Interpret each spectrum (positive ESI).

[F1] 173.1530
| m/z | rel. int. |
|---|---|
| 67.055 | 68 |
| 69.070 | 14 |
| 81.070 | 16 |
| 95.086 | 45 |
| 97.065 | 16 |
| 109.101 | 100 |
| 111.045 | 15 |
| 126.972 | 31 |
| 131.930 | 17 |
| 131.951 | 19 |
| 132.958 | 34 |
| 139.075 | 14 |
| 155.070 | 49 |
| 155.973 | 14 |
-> Likely formula C10H20O2 ([M+H]+, ion C10H21O2+). Estimated probability 0.93. Eluted at 6.5 min.
Candidates for C10H20O2 [M+H]+, with the chance of each: Terpin, CC1(O)CCC(C(C)(C)O)CC1 (0.07); Capric acid, CCCCCCCCCC(=O)O (0.03); something else (0.90)
Assigned peaks: 67.055 C5H7+; 69.070 C5H9+; 81.070 C6H9+ loss of C4H12O2; 95.086 C7H11+ loss of C3H10O2; 109.101 C8H13+ loss of C2H8O2

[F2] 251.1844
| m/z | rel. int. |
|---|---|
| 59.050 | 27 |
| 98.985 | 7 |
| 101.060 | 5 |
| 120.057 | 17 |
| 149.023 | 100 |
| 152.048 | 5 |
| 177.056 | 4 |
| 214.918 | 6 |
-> No confident match or formula. Eluted at 6.7 min.

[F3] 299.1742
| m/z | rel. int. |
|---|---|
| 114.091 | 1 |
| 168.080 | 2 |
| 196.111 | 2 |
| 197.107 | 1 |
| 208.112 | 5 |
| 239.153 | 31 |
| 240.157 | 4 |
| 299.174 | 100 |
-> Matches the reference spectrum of Roquefortine A. Formula C18H22N2O2, ion [M+H]+, structure CC(=O)OC1C(C)CN(C)C2Cc3c[nH]c4cccc(c34)C12. (Alkaloids and derivatives / Ergoline and derivatives). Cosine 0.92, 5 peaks. Eluted at 7.4 min.
Assigned peaks: 168.080 C12H10N+; 196.111 C14H14N+; 208.112 C15H14N+ loss of C3H9NO2; 239.153 C16H19N2+ (piece *C1C(C)CN(C)C2Cc3c[nH]c4cccc(c34)C12); 299.174 precursor

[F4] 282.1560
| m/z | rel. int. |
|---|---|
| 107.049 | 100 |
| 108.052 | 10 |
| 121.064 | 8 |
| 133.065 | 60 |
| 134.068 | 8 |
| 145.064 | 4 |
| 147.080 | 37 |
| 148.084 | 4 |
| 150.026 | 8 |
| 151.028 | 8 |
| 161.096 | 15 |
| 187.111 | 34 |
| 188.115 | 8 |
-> Not annotated. Eluted at 7.8 min.

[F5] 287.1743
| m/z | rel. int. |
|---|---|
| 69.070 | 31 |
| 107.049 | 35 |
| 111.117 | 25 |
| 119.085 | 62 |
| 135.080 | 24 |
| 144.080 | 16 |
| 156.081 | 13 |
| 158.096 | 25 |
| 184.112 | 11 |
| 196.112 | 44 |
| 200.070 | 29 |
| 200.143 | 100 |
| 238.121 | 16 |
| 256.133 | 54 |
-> Likely formula C17H22N2O2 ([M+H]+, ion C17H23N2O2+). Estimated probability 0.96. Eluted at 7.9 min.
Candidates for C17H22N2O2 [M+H]+, with the chance of each: CNC(Cc1c[nH]c2cccc(CC=C(C)C)c12)C(=O)O (0.27); CC(C)=CCC12CC(C(=O)O)N(C)C1Nc1ccccc12 (in silico) (0.05); something else (0.68)
Assigned peaks: 69.070 C5H9+; 107.049 C7H7O+; 111.117 C8H15+; 119.085 C9H11+; 135.080 C9H11O+; 144.080 C10H10N+; 156.081 C11H10N+; 158.096 C11H12N+; 184.112 C13H14N+; 196.112 C14H14N+ loss of C3H9NO2; 200.070 C12H10NO2+ loss of C5H13N; 200.143 C14H18N+ loss of C3H5NO2; 238.121 C16H16NO+ loss of CH7NO; 256.133 C16H18NO2+ loss of CH5N

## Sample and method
The study covers: Bacteria, Fungi
MS platform: Q Exactive Plus
Study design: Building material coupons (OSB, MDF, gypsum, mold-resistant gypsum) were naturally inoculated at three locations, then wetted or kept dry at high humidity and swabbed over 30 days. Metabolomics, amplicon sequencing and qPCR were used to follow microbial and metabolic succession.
Material: building material coupon swab
Setting: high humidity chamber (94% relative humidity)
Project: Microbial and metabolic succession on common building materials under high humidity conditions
